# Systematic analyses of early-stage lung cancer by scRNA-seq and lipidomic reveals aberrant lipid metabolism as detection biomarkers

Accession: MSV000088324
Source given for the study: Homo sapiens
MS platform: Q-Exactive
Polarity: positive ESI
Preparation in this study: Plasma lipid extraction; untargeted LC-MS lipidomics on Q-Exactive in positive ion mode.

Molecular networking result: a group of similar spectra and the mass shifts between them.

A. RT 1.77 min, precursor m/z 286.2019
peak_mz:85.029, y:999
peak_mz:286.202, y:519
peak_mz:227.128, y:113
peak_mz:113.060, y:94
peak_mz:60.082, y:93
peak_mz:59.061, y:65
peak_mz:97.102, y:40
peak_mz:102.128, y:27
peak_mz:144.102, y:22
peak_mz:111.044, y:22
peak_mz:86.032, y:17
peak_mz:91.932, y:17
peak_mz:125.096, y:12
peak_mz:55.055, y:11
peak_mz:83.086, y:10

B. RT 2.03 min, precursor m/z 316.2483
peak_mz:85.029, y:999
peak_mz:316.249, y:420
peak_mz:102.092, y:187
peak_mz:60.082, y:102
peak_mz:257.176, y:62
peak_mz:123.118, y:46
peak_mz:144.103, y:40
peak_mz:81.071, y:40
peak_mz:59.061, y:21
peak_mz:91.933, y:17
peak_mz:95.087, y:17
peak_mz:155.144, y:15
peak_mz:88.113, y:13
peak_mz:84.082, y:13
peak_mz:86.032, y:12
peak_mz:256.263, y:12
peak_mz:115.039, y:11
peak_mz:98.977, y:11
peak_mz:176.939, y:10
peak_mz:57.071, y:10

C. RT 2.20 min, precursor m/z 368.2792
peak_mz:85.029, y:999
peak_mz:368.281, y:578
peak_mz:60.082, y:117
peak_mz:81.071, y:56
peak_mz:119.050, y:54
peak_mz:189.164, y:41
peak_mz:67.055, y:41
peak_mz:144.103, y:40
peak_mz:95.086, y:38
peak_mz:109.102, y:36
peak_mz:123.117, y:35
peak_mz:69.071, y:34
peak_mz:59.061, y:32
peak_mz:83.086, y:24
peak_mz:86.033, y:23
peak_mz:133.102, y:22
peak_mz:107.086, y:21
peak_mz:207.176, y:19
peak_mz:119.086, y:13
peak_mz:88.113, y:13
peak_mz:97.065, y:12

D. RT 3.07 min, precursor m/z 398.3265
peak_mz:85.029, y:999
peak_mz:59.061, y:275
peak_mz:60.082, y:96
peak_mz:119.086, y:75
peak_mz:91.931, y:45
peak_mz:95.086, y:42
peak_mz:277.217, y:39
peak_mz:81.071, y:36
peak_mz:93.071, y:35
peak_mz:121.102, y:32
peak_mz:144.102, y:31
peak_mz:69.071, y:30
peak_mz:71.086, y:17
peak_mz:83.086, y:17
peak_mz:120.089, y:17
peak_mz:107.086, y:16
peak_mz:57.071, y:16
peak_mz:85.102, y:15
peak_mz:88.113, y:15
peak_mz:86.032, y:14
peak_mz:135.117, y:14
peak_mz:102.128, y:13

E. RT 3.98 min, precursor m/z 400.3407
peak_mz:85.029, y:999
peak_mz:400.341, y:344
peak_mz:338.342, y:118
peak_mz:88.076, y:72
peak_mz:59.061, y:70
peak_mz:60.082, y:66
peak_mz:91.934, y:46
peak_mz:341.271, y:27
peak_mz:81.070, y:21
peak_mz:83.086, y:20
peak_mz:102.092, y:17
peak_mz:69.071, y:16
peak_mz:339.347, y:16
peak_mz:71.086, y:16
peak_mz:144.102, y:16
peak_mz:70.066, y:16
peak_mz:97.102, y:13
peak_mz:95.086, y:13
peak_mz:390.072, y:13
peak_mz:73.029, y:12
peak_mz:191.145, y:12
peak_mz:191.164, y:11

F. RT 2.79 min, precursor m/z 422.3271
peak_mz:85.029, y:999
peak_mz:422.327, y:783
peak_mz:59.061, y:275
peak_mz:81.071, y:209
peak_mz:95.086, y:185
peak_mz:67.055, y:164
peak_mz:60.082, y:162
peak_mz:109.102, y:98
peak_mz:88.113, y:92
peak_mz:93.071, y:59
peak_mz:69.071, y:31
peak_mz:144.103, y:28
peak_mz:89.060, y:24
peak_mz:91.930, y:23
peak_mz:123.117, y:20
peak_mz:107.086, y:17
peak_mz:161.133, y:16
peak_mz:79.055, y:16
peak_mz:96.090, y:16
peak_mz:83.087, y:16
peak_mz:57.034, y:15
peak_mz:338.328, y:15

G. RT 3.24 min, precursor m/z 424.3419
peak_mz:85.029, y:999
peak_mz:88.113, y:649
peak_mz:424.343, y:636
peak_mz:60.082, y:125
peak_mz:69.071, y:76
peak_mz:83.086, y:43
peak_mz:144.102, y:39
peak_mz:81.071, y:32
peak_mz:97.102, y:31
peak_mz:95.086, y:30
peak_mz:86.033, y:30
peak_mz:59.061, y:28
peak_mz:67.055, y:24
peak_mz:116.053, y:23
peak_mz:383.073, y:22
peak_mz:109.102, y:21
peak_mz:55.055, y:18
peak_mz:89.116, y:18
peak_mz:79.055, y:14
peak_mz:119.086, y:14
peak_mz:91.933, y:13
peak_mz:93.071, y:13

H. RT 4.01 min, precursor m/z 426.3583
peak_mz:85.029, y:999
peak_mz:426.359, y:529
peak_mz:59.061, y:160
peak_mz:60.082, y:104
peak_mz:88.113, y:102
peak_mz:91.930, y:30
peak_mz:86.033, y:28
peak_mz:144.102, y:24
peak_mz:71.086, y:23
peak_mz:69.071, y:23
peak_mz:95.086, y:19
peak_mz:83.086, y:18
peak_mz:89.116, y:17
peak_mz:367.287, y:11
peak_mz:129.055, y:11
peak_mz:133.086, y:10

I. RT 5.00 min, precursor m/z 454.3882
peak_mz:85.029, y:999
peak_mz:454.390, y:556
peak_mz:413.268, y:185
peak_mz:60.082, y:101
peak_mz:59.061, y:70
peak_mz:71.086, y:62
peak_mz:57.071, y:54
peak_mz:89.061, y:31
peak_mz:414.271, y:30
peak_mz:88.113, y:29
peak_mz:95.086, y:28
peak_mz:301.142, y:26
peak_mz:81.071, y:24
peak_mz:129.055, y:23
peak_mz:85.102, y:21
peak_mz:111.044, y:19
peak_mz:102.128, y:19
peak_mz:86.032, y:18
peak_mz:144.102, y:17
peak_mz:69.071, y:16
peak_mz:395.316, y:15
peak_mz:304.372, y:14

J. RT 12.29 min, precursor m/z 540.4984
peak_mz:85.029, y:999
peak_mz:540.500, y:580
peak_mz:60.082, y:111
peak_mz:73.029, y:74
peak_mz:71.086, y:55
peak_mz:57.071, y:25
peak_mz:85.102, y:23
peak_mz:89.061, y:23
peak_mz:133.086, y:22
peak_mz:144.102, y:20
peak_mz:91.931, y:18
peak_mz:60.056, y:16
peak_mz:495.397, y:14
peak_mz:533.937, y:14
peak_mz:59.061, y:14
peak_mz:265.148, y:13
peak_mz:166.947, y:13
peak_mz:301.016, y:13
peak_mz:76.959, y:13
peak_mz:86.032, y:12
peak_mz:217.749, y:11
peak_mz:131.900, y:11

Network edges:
I to J: +86.110, +C6H14
E to J: +140.158, +C10H20
E to H: +26.018, +C2H2
A to E: +114.139, +C8H18
B to E: +84.092, +C6H12
D to H: +28.032, +C2H4
G to H: +2.016, +H2
C to H: +58.079, +C4H10
F to H: +4.031, +H4

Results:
I: Assigned ions: 85.029 C4H5O2+, 71.086 C5H11+, 60.082 C3H10N+. acylcarnitine; CAR 20:1; C27H51NO4; [M+H]+.
J: Assigned ions: 85.029 C4H5O2+, 60.082 C3H10N+. The ion is C33H66NO4+. (p = 1.00)
E: Level 3: CAR 16:0 | C23H45NO4 | [M+H]+.
H: acylcarnitine; CAR 18:1; C25H47NO4; [M+H]+.
A: The ion is C15H28NO4+.
B: [M+H]+ of CAR 10:0, C17H33NO4; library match, given at the level the spectrum supports. Branching and the place of the chain on the backbone are not determined.
D: The ion is C23H44NO4+. Class: Fatty Acyls.
G: The ion is C25H46NO4+.
C: acylcarnitine; CAR 14:2; C21H37NO4; [M+H]+.
F: Peaks explained: 85.029 C4H5O2+, 81.071 C6H9+. The ion is C25H44NO4+. (p = 1.00)
